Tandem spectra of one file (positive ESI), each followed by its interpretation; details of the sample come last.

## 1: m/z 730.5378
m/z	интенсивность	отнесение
184.073	36.33	C5H15NO4P+
251.237	4.17	C17H31O+
265.253	4.42	C18H33O+
266.284	11.11	C18H36N+
589.519	100.00	C38H69O4+ (loss of C2H8NO4P)
What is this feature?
Composition C40H77NO8P+; not identified further. Class: Glycerophospholipids. Estimated probability 0.99. Retention time: 55.2 min.

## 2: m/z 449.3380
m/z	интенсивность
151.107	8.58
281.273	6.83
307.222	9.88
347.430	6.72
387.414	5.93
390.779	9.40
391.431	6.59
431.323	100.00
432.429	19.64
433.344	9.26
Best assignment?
No confident match or formula. Retention time: 41.4 min.

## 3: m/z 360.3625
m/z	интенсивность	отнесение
91.054	14.54	C7H7+
268.300	26.12	C18H38N+ (loss of C7H8)
269.303	1.48
360.362	100.00	C25H46N+ (precursor)
What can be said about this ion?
[M]+ of C25H46N: Cetalkonium, CCCCCCCCCCCCCCCC[N+](C)(C)Cc1ccccc1, or an isomer much like it. Estimated probability 0.97. Retention time: 23.0 min.
Possible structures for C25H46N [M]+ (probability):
  Cetalkonium, CCCCCCCCCCCCCCCC[N+](C)(C)Cc1ccccc1, p=97%
  other, p=3%

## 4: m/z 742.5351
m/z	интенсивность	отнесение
93.070	4.21	C7H9+
95.085	12.66	C7H11+
109.101	8.00	C8H13+
121.101	6.35	C9H13+
123.117	4.58	C9H15+
125.000	5.67	C2H6O4P+
135.117	6.02	C10H15+
184.073	100.00	C5H15NO4P+
306.279	4.43	C20H36NO+
601.519	17.32	C39H69O4+ (loss of C2H8NO4P)
Annotation?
Composition C41H77NO8P+; not identified further. Class: Glycerophospholipids. Estimated probability 1.00. Retention time: 54.7 min.

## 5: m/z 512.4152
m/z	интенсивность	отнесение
117.092	5.67	C6H13O2+
128.954	10.33
133.086	100.00	C6H13O3+
177.112	31.25	C8H17O4+
239.150	5.37	C10H23O6+
257.248	4.63	C16H33O2+
327.201	6.95	C14H31O8+ (loss of C12H27N)
495.388	6.51	C26H55O8+ (loss of NH3)
What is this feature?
C26H58NO8+; most likely C26H54O8 as [M+NH4]+. No structure assigned. Estimated probability 0.91. Retention time: 18.5 min.
Possible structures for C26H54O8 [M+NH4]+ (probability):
  Dodecylheptaglycol, CCCCCCCCCCCCOCCOCCOCCOCCOCCOCCOCCO, p=31%
  CCCCCCCCCCC(C)OCCOCCOCCOCCOCCOCCOCCO (in silico), p=4%
  CCCCCCCC(CCCC)OCCOCCOCCOCCOCCOCCOCCO, p=4%
  other, p=61%

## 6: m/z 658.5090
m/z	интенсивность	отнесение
117.091	11.05	C6H13O2+
133.086	100.00	C6H13O3+
134.033	4.58
177.112	29.13	C8H17O4+
205.867	5.53
470.091	5.01
484.539	5.02
522.795	4.06
535.519	4.12
643.386	4.32
Best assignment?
C33H72NO11+; most likely C33H68O11 as [M+NH4]+. No structure assigned. Estimated probability 0.93. Retention time: 19.9 min.
Possible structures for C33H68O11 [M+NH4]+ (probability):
  CC(C)CCCCCCCCCCOCCOCCOCCOCCOCCOCCOCCOCCOCCOCCO, p=24%
  C13-Alcohol-10-ethoxylate, CCCCCCCCCCCCCOCCOCCOCCOCCOCCOCCOCCOCCOCCOCCO, p=20%
  other, p=56%

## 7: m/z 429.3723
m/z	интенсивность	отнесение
149.096	6.70	C10H13O+
163.112	17.68	C11H15O+
165.091	100.00	C10H13O2+
177.091	8.84	C11H13O2+
191.107	10.25	C12H15O2+
205.122	14.15	C13H17O2+
219.138	10.53	C14H19O2+
233.154	6.52	C15H21O2+ (loss of C14H28)
401.342	5.63	C27H45O2+ (loss of C2H4)
429.373	53.37	C29H49O2+ (precursor)
Which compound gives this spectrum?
Composition C29H49O2+; not identified further. Class: Prenol lipids. Estimated probability 0.98. Retention time: 46.5 min.

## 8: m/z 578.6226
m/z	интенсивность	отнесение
95.085	5.00	C7H11+
97.101	2.70	C7H13+
109.101	3.48	C8H13+
256.263	1.93	C16H34NO+
270.279	12.71	C17H36NO+
284.294	2.01	C18H38NO+
326.342	12.09	C21H44NO+
340.358	2.62	C22H46NO+
560.613	1.58	C39H78N+ (loss of H2O)
578.622	100.00	C39H80NO+ (precursor)
Identity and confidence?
C39H80NO+; most likely C39H79NO as [M+H]+. No structure assigned. Class: Fatty Acyls. Estimated probability 0.96. Retention time: 67.8 min.
Possible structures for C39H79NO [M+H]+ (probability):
  N-octadecylhenicosanamide, CCCCCCCCCCCCCCCCCCCCC(=O)NCCCCCCCCCCCCCCCCCC, p=15%
  nonatriacontanamide, CCCCCCCCCCCCCCCCCCCCCCCCCCCCCCCCCCCCCCC(N)=O, p=9%
  other, p=76%

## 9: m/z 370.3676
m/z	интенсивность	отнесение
95.085	6.16	C7H11+
97.100	4.20	C7H13+
109.101	4.96	C8H13+
116.968	9.89
128.953	4.88
195.036	54.05
352.357	100.00	C23H46NO+ (loss of H2O)
Annotation?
C23H48NO2+; most likely C23H47NO2 as [M+H]+. No structure assigned. Estimated probability 0.95. Retention time: 34.4 min.

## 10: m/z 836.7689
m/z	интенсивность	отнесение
95.085	23.27	C7H11+
109.101	18.08	C8H13+
123.117	11.42	C9H15+
265.253	12.92	C18H33O+
537.488	100.00	C34H65O4+
549.488	43.77	C35H65O4+
563.504	95.80	C36H67O4+
565.519	20.15	C36H69O4+
577.519	70.12	C37H69O4+
591.535	28.49	C38H71O4+
Identity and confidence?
[M+NH4]+ of TG 49:1, C52H98O6 (rule-based lipid annotation). Retention time: 70.7 min.

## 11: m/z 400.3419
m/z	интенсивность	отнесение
95.085	2.80	C7H11+
109.101	3.03	C8H13+
128.952	1.97
144.102	10.17	C7H14NO2+
239.237	6.21	C16H31O+ (loss of C7H15NO3)
257.245	2.31
311.294	3.64	C20H39O2+ (loss of C3H7NO2)
341.269	24.90	C20H37O4+ (loss of C3H9N)
368.315	1.29	C22H42NO3+ (loss of CH4O)
400.342	100.00	C23H46NO4+ (precursor)
Identity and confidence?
Composition C23H46NO4+; not identified further. Estimated probability 1.00. Retention time: 19.6 min.

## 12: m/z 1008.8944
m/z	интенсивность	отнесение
95.085	42.38	C7H11+
109.101	29.98	C8H13+
119.086	27.32	C9H11+
121.101	23.47	C9H13+
131.085	30.37	C10H11+
133.101	28.54	C10H13+
625.519	36.40	C41H69O4+
661.614	100.00	C43H81O4+
687.628	55.42	C45H83O4+
709.612	26.27	C47H81O4+
Which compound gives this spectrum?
Level 3: TG 62:6 | C65H114O6 | [M+NH4]+. Retention time: 72.6 min.

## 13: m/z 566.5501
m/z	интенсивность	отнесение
267.268	4.73	C18H35O+
282.279	100.00	C18H36NO+
283.263	4.96	C18H35O2+
300.290	10.21	C18H38NO2+
310.310	51.81	C20H40NO+
Identity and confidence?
C36H72NO3+; most likely C36H71NO3 as [M+H]+. No structure assigned. Estimated probability 0.99. Retention time: 61.8 min.
Possible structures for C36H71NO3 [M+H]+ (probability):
  N-hexadecanoyl-N-(2-hydroxyethyl)octadecanamide, CCCCCCCCCCCCCCCCCC(=O)N(CCO)C(=O)CCCCCCCCCCCCCCC, p=6%
  CCCCCCCCCCCCCCCCCC(=O)NCCOC(=O)CCCCCCCCCCCCCCC (in silico), p=3%
  CCCCCCCCCCCCCCCCCC(=O)OCCNC(=O)CCCCCCCCCCCCCCC (in silico), p=3%
  other, p=88%

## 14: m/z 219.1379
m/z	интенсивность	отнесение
107.049	2.53	C7H7O+ (loss of C7H12O)
135.080	12.13	C9H11O+ (loss of C5H8O)
141.001	2.06
149.060	15.65	C9H9O2+ (loss of C5H10)
149.096	2.84	C10H13O+ (loss of C4H6O)
151.075	2.68	C9H11O2+ (loss of C5H8)
173.096	11.60	C12H13O+ (loss of C2H6O)
191.107	5.19	C12H15O2+ (loss of C2H4)
201.128	8.92	C14H17O+ (loss of H2O)
219.138	100.00	C14H19O2+ (precursor)
Identity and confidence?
Composition C14H19O2+; not identified further. Estimated probability 1.00. Retention time: 10.4 min.

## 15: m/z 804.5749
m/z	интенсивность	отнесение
95.085	9.61	C7H11+
97.101	6.74	C7H13+
102.055	8.91	C4H8NO2+
265.252	10.32	C18H33O+
270.143	4.73
369.786	4.82
579.924	4.40
605.551	100.00	C39H73O4+ (loss of C4H10NO6P)
675.944	4.53
748.726	4.42
Identity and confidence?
Composition C43H83NO10P+; not identified further. Estimated probability 0.93. Retention time: 14.4 min.

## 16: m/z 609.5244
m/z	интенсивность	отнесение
93.070	27.32	C7H9+
95.085	48.24	C7H11+
97.065	16.96	C6H9O+
107.085	22.49	C8H11+
109.101	24.90	C8H13+
119.086	16.65	C9H11+
121.101	34.86	C9H13+
135.117	25.32	C10H15+
279.268	100.00	C19H35O+
609.525	50.39	C41H69O3+ (precursor)
What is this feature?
C41H69O3+ fits the precursor and fragments; [M+H]+ of C41H68O3. Structure not assigned. Retention time: 55.8 min.

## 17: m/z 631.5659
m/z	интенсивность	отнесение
93.070	26.81	C7H9+
95.085	100.00	C7H11+
97.101	45.78	C7H13+
107.085	24.06	C8H11+
109.101	63.48	C8H13+
111.117	17.80	C8H15+
121.101	52.83	C9H13+
123.117	23.54	C9H15+
135.117	47.90	C10H15+
149.133	21.89	C11H17+
What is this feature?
Composition C41H75O4+; not identified further. Estimated probability 0.99. Retention time: 72.0 min.

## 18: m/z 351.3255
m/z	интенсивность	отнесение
95.085	81.20	C7H11+
97.101	45.92	C7H13+
109.101	94.19	C8H13+
111.117	43.87	C8H15+
123.117	93.90	C9H15+
137.132	100.00	C10H17+
151.148	42.94	C11H19+
183.138	92.68	C11H19O2+ (loss of C12H24)
333.314	65.38	C23H41O+ (loss of H2O)
351.324	71.88	C23H43O2+ (precursor)
What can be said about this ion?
Composition C23H43O2+; not identified further. Estimated probability 0.98. Retention time: 34.0 min.

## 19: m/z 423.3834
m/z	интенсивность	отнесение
95.085	22.11	C7H11+
97.101	16.50	C7H13+
109.101	47.68	C8H13+
123.117	34.13	C9H15+
137.132	20.64	C10H17+
151.148	38.60	C11H19+
163.148	15.52	C12H19+
191.179	16.35	C14H23+
387.361	18.15	C27H47O+ (loss of 2 H2O)
405.372	100.00	C27H49O2+ (loss of H2O)
Which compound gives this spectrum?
Composition C27H51O3+; not identified further. Estimated probability 0.93. Retention time: 25.2 min.

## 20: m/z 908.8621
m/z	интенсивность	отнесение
95.085	21.04	C7H11+
109.101	14.86	C8H13+
184.073	17.75
239.237	12.04	C16H31O+
523.472	55.96	C33H63O4+
551.504	24.43	C35H67O4+
579.534	24.35	C37H71O4+
607.565	65.43	C39H75O4+
635.597	100.00	C41H79O4+
663.629	57.52	C43H83O4+
Best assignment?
[M+NH4]+ of TG 54:0, C57H110O6 (rule-based lipid annotation). Sum composition; the individual chains are not resolved. Retention time: 73.2 min.

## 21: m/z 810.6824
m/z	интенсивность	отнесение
146.982	4.73
184.074	5.98
252.269	21.07	C17H34N+
264.269	100.00	C18H34N+
265.272	14.10
280.300	6.33	C19H38N+
282.280	9.81	C18H36NO+
292.301	32.03	C20H38N+
630.620	13.10	C42H80NO2+ (loss of C6H12O6)
632.636	6.54	C42H82NO2+ (loss of C6H10O6)
Which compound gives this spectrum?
Level 3: HexCer 42:2;O2 | C48H91NO8 | [M+H]+. Retention time: 62.7 min.

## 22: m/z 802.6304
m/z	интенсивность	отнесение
95.085	5.05	C7H11+
184.073	100.00	C5H15NO4P+
185.077	11.79
265.252	5.43	C18H33O+
661.613	80.27	C43H81O4+ (loss of C2H8NO4P)
Annotation?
Composition C45H89NO8P+; not identified further. Class: Glycerophospholipids. Estimated probability 0.99. Retention time: 64.1 min.

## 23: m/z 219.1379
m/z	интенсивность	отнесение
97.064	2.22	C6H9O+ (loss of C8H10O)
135.080	1.34	C9H11O+ (loss of C5H8O)
141.000	1.11
145.065	1.57	C10H9O+ (loss of C4H10O)
149.060	25.76	C9H9O2+ (loss of C5H10)
159.080	1.18	C11H11O+ (loss of C3H8O)
173.096	5.25	C12H13O+ (loss of C2H6O)
177.091	1.24	C11H13O2+ (loss of C3H6)
201.127	9.98	C14H17O+ (loss of H2O)
219.138	100.00	C14H19O2+ (precursor)
What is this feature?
Composition C14H19O2+; not identified further. Estimated probability 1.00. Retention time: 11.4 min.

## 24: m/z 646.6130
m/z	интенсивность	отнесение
252.269	25.22	C17H34N+
264.269	100.00	C18H34N+
282.279	18.64	C18H36NO+
Best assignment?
Level 3: Cer 18:1;O2/24:2 | C42H79NO3 | [M+H]+. Retention time: 60.6 min.

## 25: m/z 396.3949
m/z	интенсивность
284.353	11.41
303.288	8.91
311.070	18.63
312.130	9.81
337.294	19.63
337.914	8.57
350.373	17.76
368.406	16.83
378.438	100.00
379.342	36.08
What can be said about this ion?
Not annotated. Retention time: 37.6 min.

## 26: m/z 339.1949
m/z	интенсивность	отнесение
109.101	8.39	C8H13+
123.117	4.73	C9H15+
151.148	7.31	C11H19+ (loss of C11H8O3)
189.091	11.04	C12H13O2+ (loss of C10H14O)
217.122	100.00	C14H17O2+ (loss of C8H10O)
303.268	5.69
321.279	29.42
339.196	20.10	C22H27O3+ (precursor)
Best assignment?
C22H27O3+; most likely C22H26O3 as [M+H]+. No structure assigned. Estimated probability 0.94. Retention time: 15.0 min.

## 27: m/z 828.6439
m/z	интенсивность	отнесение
184.073	100.00	C5H15NO4P+
185.077	13.78
349.347	4.54	C24H45O+
687.628	43.99	C45H83O4+ (loss of C2H8NO4P)
What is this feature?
Composition C47H91NO8P+; not identified further. Estimated probability 0.98. Retention time: 64.2 min.

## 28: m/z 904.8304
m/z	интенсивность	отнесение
95.085	10.85	C7H11+
97.101	6.28	C7H13+
109.101	7.94	C8H13+
121.101	5.87	C9H13+
135.117	5.62	C10H15+
265.252	14.99	C18H33O+
577.518	22.91	C37H69O4+
603.534	43.92	C39H71O4+
605.550	100.00	C39H73O4+
631.565	19.91	C41H75O4+
Which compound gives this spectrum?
Level 3: TG 54:2 | C57H106O6 | [M+NH4]+. Only the total of carbons and double bonds is known. Retention time: 71.9 min.

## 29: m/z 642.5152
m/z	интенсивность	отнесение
97.101	8.04	C7H13+
117.091	10.25	C6H13O2+
133.086	100.00	C6H13O3+
161.117	4.41	C8H17O3+
177.112	35.91	C8H17O4+
221.138	6.24	C10H21O5+
299.295	5.33	C19H39O2+
Annotation?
C33H72NO10+; most likely C33H68O10 as [M+NH4]+. No structure assigned. Class: Organooxygen compounds. Estimated probability 0.95. Retention time: 24.5 min.
Possible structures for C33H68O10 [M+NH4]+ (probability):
  CCCCCCCCCCCCCCCOCCOCCOCCOCCOCCOCCOCCOCCOCCO, p=30%
  CCCCCCCCC(C)CCCCCOCCOCCOCCOCCOCCOCCOCCOCCOCCO (in silico), p=3%
  other, p=67%

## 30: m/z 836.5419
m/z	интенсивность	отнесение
91.054	26.93	C7H7+
93.070	18.27	C7H9+
95.085	35.50	C7H11+
109.101	17.32	C8H13+
119.086	21.00	C9H11+
131.085	21.91	C10H11+
184.073	100.00	C5H15NO4P+
207.998	39.67
341.304	33.45	C21H41O3+
651.531	20.69
Annotation?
Lipid PS 40:6 (C46H78NO10P, [M+H]+); chains and positions are not fixed. Estimated probability 0.96. Retention time: 51.3 min.

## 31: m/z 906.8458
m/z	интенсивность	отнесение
95.085	29.71	C7H11+
109.101	22.13	C8H13+
579.533	24.72	C37H71O4+
580.539	19.84
605.551	94.97	C39H73O4+
606.553	100.00
607.566	49.83	C39H75O4+
608.570	39.48
633.581	35.35	C41H77O4+
634.585	37.13
Which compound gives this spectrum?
Level 3: TG 54:1 | C57H108O6 | [M+NH4]+. Retention time: 72.5 min.

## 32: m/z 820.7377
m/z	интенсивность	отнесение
95.085	21.64	C7H11+
109.101	15.89	C8H13+
121.101	13.44	C9H13+
135.117	12.61	C10H15+
237.222	16.82	C16H29O+
265.253	16.75	C18H33O+
521.457	100.00	C33H61O4+
547.473	17.07	C35H63O4+
549.488	93.51	C35H65O4+
575.504	61.52	C37H67O4+
Identity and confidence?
[M+NH4]+ of TG 48:2, C51H94O6 (rule-based lipid annotation). Retention time: 69.6 min.

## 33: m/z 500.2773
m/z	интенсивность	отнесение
359.257	100.00	C23H35O3+ (loss of C2H8NO4P)
402.199	4.19
437.333	6.58
442.353	8.26
443.412	5.15
482.152	34.08
483.353	21.17
491.852	25.39
492.477	15.30
What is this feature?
LPE 20:5, C25H42NO7P, [M+H]+; lysophosphatidylethanolamine by its class-specific fragments. Retention time: 13.8 min.

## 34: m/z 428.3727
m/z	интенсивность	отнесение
267.296	10.45
270.214	4.07
309.309	21.33
310.304	4.62
318.933	13.10
341.024	13.95
369.336	100.00	C23H45O3+ (loss of C2H5NO)
383.308	7.27
411.386	4.74
Annotation?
Composition C25H50NO4+; not identified further. Estimated probability 0.92. Retention time: 23.6 min.

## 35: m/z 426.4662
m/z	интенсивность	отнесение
338.378	89.50	C23H48N+ (loss of C5H12O)
339.386	6.62
340.394	7.64	C23H50N+ (loss of C5H10O)
356.389	67.43	C23H50NO+ (loss of C5H10)
426.467	100.00	C28H60NO+ (precursor)
What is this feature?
Composition C28H60NO+; not identified further. Estimated probability 0.98. Retention time: 68.3 min.

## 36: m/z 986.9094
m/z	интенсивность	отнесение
95.085	13.45	C7H11+
97.101	7.14	C7H13+
109.101	9.03	C8H13+
135.117	8.42	C10H15+
265.252	16.49	C18H33O+
349.347	9.28	C24H45O+
603.534	48.80	C39H71O4+
631.565	7.38	C41H75O4+
659.597	10.56	C43H79O4+
687.628	100.00	C45H83O4+
Annotation?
Level 3: TG 60:3 | C63H116O6 | [M+NH4]+. Only the total of carbons and double bonds is known. Retention time: 73.1 min.

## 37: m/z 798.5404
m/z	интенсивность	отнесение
120.966	5.15
146.982	4.53	C2H5NaO4P+
164.008	11.85	C2H8NNaO4P+
184.073	100.00
185.077	14.53
487.222	6.82	C25H37NaO6P+
614.519	4.41
657.522	21.83
755.499	43.09	C43H73NaO7P+ (loss of C2H5N)
798.538	9.77	C45H78NNaO7P+ (precursor)
Annotation?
Composition C45H78NNaO7P+; not identified further. Estimated probability 0.92. Retention time: 57.8 min.

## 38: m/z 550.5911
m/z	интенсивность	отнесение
294.316	20.41	C20H40N+
296.331	20.17	C20H42N+
298.310	1.69	C19H40NO+
300.326	2.16	C19H42NO+
532.581	12.41	C37H74N+ (loss of H2O)
550.591	100.00	C37H76NO+ (precursor)
Best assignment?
Composition C37H76NO+; not identified further. Estimated probability 0.95. Retention time: 67.1 min.

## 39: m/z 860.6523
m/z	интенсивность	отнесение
91.054	4.08	C7H7+
93.070	4.34	C7H9+
95.085	4.71	C7H11+
121.101	4.17	C9H13+
184.073	23.75	C5H15NO4P+
376.393	12.06	C26H50N+
387.289	100.00	C25H39O3+
474.371	21.58	C26H53NO4P+
Identity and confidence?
Composition C51H91NO7P+; not identified further. Estimated probability 0.93. Retention time: 63.8 min.

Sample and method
Organism: Homo sapiens
Instrument: LTQ Orbitrap Velos
Study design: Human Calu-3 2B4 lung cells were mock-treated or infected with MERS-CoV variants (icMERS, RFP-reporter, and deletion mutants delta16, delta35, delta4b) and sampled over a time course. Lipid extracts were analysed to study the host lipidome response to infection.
Method: lipidomics, positive mode
Time: 0 hours
Material: Calu-3 2B4 cells
Treatment: MERS-CoV expressing RFP infection
Dataset: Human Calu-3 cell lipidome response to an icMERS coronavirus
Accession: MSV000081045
